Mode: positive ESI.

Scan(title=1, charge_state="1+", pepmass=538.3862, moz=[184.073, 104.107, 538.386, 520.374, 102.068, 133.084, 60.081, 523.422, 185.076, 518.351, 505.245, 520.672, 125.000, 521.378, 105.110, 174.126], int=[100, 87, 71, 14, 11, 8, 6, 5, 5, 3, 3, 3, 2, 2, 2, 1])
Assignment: lysophosphatidylcholine; LPC 19:0; C27H56NO7P; [M+H]+. Retention time: 4.9 min.

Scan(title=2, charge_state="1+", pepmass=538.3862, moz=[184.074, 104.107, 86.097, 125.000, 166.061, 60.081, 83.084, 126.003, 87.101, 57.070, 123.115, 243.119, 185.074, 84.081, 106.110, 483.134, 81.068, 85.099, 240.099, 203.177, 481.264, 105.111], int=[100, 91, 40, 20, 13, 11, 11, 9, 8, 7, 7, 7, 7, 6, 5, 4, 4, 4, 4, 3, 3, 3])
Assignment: Fragment formulas: 123.115 C9H15+, 104.107 C5H14NO+, 86.097 C5H12N+, 84.081 C5H10N+, 60.081 C3H10N+, 57.070 C4H9+. LPC 19:0, C27H56NO7P, [M+H]+; lysophosphatidylcholine by its class-specific fragments. Retention time: 4.9 min.

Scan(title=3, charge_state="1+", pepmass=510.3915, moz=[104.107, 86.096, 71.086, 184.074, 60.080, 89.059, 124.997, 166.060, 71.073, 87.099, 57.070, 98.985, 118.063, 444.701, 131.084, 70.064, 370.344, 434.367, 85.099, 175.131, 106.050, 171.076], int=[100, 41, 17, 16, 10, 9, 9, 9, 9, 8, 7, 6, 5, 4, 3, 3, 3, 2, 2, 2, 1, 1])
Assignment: Diagnostic: 104.107 choline, 60.080 protonated trimethylamine. [M+H]+ of C26H56NO6P. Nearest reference: LPC O-18:0; the fit is partial. Belongs to ether lysophosphatidylcholine. Retention time: 4.9 min.

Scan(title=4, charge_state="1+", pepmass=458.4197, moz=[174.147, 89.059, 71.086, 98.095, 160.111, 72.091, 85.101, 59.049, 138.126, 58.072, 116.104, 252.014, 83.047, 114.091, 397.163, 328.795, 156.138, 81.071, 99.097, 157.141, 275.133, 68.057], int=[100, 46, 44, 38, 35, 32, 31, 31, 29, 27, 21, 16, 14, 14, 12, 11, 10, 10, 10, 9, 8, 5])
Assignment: Peaks explained: 174.147 C9H20NO2+, 160.111 C11H14N+, 85.101 C6H13+, 71.086 C5H11+. Composition C27H56NO4+; not identified further. (p = 0.95). Retention time: 5.1 min.

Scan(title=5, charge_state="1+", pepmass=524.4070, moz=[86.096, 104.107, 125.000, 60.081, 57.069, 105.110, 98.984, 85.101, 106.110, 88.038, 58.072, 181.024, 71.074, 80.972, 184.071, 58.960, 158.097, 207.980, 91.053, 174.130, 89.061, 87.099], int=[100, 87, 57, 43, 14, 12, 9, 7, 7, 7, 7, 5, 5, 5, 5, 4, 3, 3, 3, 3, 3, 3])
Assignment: Fragments: 125.000 C2H6O4P+, 104.107 C5H14NO+, 86.096 C5H12N+, 60.081 C3H10N+. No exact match. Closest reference: LPC O-18:0 ([M+H]+ 510.3918), shifted by +14.0157 (+CH2). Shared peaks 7, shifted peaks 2. Ion C27H59NO6P+, neutral C27H58NO6P. The formula is firmer than the structure. Retention time: 5.4 min.

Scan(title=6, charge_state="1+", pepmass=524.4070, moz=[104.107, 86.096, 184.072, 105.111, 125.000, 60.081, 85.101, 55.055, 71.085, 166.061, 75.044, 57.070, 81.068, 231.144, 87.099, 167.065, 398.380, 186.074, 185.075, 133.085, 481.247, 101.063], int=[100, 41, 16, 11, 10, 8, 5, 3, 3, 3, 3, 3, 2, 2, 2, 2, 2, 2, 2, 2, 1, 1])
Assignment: Peaks explained: 184.072 C5H15NO4P+, 125.000 C2H6O4P+, 104.107 C5H14NO+, 86.096 C5H12N+. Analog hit: LPC O-18:0 | [M+H]+ | delta +14.0157 | +CH2. 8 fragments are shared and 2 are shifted. Formula C27H58NO6P, [M+H]+. Suggests one more CH2 (methylated form or homolog). Retention time: 5.4 min.

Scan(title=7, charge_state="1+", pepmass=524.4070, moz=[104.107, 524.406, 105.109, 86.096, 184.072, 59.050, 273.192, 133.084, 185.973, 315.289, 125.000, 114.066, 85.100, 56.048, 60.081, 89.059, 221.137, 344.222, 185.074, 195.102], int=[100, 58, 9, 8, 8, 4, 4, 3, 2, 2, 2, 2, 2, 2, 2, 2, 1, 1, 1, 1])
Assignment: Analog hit: LPC O-18:0 | [M+H]+ | delta +14.0157 | +CH2. (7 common, 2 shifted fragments) Formula C27H58NO6P, [M+H]+. Suggests one more CH2 (methylated form or homolog). Treat the relationship as a lead only. Retention time: 5.4 min.

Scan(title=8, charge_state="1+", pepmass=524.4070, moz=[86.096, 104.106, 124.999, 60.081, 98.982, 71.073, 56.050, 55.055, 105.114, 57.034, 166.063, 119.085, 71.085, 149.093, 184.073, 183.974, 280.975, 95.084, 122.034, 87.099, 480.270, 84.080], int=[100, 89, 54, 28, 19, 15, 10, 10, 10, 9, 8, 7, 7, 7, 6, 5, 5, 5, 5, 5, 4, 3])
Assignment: Assigned ions: 124.999 C2H6O4P+, 104.106 C5H14NO+, 86.096 C5H12N+, 60.081 C3H10N+. Likely formula C27H58NO6P ([M+H]+, ion C27H59NO6P+). Likely class: Glycerophospholipids. (p = 0.77). Retention time: 5.4 min.
Ranked candidates for C27H58NO6P [M+H]+: 27% Edelfosine, CCCCCCCCCCCCCCCCCCOCC(COP(=O)([O-])OCC[N+](C)(C)C)OC; 73% none of these

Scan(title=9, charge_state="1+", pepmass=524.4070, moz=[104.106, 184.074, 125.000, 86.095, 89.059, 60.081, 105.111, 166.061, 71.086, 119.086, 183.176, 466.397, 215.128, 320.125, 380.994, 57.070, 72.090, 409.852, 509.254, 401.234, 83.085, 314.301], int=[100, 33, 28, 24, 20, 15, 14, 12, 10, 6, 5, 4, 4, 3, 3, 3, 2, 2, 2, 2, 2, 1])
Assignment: Fragment formulas: 125.000 C2H6O4P+, 104.106 C5H14NO+, 86.095 C5H12N+, 71.086 C5H11+, 60.081 C3H10N+, 57.070 C4H9+. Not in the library, but it fragments like LPC O-18:0 offset by +14.0157 = +CH2. 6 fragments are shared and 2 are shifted. So [M+H]+ of C27H58NO6P. Likely change: one more CH2 (methylated form or homolog). The link is tentative. Retention time: 5.5 min.

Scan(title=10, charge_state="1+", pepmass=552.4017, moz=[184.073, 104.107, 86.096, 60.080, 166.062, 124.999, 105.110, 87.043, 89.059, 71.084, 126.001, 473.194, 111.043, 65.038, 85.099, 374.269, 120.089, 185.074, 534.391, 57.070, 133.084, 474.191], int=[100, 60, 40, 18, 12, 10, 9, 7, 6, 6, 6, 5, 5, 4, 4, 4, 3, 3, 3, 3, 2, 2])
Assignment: Main product ions: 184.073 C5H15NO4P+, 104.107 C5H14NO+, 86.096 C5H12N+. Level 3: LPC 20:0 | C28H58NO7P | [M+H]+. Retention time: 5.5 min.

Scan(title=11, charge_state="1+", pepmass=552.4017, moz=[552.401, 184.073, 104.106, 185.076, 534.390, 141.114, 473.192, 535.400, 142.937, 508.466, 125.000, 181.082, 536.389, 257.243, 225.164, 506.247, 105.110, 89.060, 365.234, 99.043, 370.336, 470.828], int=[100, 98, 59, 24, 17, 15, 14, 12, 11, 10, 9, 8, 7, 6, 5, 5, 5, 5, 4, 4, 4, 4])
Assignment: Fragment formulas: 534.390 C28H57NO6P+, 184.073 C5H15NO4P+, 125.000 C2H6O4P+, 104.106 C5H14NO+. Fragments are those of a lysophosphatidylcholine. Mass fits LPC 20:0, C28H58NO7P, as [M+H]+. Retention time: 5.5 min.

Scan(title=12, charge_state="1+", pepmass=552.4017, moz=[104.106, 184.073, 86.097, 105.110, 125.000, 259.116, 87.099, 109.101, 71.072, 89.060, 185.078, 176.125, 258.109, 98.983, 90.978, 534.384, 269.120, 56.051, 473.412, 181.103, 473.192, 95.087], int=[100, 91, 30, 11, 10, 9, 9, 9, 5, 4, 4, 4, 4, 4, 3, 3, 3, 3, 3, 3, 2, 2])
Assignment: Fragment formulas: 184.073 C5H15NO4P+, 125.000 C2H6O4P+, 109.101 C8H13+, 104.106 C5H14NO+. Level 3: LPC 20:0 | C28H58NO7P | [M+H]+. Retention time: 5.5 min.

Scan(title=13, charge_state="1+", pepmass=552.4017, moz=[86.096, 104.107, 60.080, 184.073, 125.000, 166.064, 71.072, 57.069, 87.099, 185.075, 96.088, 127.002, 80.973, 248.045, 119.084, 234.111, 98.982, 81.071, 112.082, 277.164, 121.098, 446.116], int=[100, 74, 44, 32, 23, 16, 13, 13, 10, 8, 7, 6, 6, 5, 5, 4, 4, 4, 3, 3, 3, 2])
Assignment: Fragments: 104.107 C5H14NO+, 86.096 C5H12N+, 60.080 C3H10N+. LPC 20:0, C28H58NO7P, [M+H]+; lysophosphatidylcholine by its class-specific fragments. Retention time: 5.5 min.

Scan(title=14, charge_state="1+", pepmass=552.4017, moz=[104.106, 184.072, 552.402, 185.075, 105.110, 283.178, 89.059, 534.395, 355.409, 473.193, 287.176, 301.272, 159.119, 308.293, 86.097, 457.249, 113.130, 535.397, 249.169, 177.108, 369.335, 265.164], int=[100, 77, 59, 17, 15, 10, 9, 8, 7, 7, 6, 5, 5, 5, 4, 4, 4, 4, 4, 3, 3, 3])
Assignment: Assigned ions: 308.293 C20H38NO+, 301.272 C18H37O3+, 287.176 C15H28O3P+, 184.072 C5H15NO4P+, 104.106 C5H14NO+, 86.097 C5H12N+. [M+H]+ of LPC 20:0, C28H58NO7P (rule-based lipid annotation). Retention time: 5.5 min.

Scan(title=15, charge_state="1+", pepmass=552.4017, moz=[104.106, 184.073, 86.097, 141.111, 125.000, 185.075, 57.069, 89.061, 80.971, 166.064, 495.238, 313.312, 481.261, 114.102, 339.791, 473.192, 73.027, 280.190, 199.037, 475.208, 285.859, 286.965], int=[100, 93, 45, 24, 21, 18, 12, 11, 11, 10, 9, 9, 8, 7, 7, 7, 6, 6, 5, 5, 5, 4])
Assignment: Peaks explained: 184.073 C5H15NO4P+, 104.106 C5H14NO+. Lipid: LPC 20:0 (C28H58NO7P, [M+H]+). Retention time: 5.5 min.

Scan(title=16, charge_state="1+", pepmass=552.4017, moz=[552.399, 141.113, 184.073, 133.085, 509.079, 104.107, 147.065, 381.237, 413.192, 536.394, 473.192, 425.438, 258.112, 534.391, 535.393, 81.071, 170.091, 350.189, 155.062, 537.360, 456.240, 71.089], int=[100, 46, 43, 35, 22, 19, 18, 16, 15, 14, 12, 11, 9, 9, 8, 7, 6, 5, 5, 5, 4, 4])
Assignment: Main product ions: 381.237 C18H38O6P+, 184.073 C5H15NO4P+, 147.065 C6H11O4+, 104.107 C5H14NO+. Lipid: LPC 20:0 (C28H58NO7P, [M+H]+). Retention time: 5.5 min.

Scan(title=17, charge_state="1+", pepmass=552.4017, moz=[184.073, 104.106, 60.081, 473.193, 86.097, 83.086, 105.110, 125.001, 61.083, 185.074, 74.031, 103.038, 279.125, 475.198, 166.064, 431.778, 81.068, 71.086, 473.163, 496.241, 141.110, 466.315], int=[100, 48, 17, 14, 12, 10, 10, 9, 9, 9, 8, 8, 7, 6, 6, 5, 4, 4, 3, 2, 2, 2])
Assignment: Peaks explained: 184.073 C5H15NO4P+, 166.064 C12H8N+, 104.106 C5H14NO+, 103.038 C4H7O3+, 83.086 C6H11+, 60.081 C3H10N+. Level 3: LPC 20:0 | C28H58NO7P | [M+H]+. Retention time: 5.6 min.

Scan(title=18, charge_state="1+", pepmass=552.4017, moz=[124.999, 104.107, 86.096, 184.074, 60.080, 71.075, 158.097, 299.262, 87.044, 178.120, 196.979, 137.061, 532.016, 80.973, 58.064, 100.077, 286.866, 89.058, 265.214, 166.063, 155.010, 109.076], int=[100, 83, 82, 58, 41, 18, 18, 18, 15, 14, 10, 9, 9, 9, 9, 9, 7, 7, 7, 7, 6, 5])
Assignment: Assigned ions: 124.999 C2H6O4P+, 104.107 C5H14NO+. Lipid: LPC 20:0 (C28H58NO7P, [M+H]+). Retention time: 5.6 min.

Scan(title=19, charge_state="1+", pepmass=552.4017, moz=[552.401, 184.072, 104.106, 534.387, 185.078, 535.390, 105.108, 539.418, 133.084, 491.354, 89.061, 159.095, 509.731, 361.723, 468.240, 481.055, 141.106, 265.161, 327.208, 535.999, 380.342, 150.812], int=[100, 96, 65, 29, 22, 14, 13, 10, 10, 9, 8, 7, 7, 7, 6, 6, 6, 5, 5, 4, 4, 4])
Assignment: Peaks explained: 184.072 C5H15NO4P+, 104.106 C5H14NO+. Lipid: LPC 20:0 (C28H58NO7P, [M+H]+). Retention time: 5.6 min.

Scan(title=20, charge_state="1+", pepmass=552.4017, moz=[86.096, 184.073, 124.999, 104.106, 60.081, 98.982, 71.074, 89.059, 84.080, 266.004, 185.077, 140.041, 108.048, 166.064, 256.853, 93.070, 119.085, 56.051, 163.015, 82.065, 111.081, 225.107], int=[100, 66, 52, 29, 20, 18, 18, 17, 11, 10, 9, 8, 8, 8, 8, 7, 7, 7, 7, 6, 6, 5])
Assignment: Assigned ions: 184.073 C5H15NO4P+, 86.096 C5H12N+. Level 3: LPC 20:0 | C28H58NO7P | [M+H]+. Retention time: 5.6 min.

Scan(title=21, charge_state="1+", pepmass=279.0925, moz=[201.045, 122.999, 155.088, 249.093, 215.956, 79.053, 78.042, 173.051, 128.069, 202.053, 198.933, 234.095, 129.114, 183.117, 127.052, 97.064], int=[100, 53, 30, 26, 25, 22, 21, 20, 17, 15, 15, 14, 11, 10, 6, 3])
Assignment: Fragments: 201.045 C12H10OP+, 122.999 C6H4OP+. Triphenylphosphine oxide, O=P(c1ccccc1)(c1ccccc1)c1ccccc1; C18H15OP, [M+H]+. No standard was run. Likely class: Benzene and substituted derivatives. (p = 0.95). Retention time: 5.7 min.
Ranked candidates for C18H15OP [M+H]+: 95% Triphenylphosphine oxide, O=P(c1ccccc1)(c1ccccc1)c1ccccc1; 5% none of these

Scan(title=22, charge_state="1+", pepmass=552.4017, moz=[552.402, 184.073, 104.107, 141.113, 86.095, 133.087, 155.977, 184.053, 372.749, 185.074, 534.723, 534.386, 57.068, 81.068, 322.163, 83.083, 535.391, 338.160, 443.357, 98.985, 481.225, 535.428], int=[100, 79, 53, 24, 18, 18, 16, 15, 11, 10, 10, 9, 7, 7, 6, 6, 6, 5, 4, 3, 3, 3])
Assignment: Peaks explained: 184.073 C5H15NO4P+, 104.107 C5H14NO+, 86.095 C5H12N+. Lipid: LPC 20:0 (C28H58NO7P, [M+H]+). Branching and the place of the chain on the backbone are not determined. Retention time: 5.7 min.

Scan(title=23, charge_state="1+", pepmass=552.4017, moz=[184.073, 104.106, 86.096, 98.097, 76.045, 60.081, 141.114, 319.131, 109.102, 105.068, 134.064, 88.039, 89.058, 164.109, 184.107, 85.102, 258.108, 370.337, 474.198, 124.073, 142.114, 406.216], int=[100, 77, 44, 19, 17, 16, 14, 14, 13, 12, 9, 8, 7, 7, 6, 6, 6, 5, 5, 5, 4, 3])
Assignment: LPC 20:0, C28H58NO7P, [M+H]+; lysophosphatidylcholine by its class-specific fragments. Retention time: 5.7 min.

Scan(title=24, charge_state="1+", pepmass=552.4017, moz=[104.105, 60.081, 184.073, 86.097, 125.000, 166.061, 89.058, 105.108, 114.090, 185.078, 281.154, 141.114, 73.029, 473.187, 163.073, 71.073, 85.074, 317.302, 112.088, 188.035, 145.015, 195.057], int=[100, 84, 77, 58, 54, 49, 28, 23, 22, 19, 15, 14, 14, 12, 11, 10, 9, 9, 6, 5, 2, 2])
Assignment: Main product ions: 125.000 C2H6O4P+, 114.090 C6H12NO+, 86.097 C5H12N+, 60.081 C3H10N+. Fragments are those of a lysophosphatidylcholine. Mass fits LPC 20:0, C28H58NO7P, as [M+H]+. Retention time: 5.7 min.

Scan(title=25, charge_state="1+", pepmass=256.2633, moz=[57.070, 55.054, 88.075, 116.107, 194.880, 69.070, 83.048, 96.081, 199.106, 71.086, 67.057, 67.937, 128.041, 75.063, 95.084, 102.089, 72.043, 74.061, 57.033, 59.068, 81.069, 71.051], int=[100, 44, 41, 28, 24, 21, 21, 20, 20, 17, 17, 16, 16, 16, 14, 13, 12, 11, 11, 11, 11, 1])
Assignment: Assigned ions: 116.107 C6H14NO+, 88.075 C4H10NO+, 57.070 C4H9+, 55.054 C4H7+. Likely formula C16H33NO ([M+H]+, ion C16H34NO+). (p = 0.90). Retention time: 5.9 min.

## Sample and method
Species: Tunicata
Instrument: 6545 Q-TOF LC/MS
Preparation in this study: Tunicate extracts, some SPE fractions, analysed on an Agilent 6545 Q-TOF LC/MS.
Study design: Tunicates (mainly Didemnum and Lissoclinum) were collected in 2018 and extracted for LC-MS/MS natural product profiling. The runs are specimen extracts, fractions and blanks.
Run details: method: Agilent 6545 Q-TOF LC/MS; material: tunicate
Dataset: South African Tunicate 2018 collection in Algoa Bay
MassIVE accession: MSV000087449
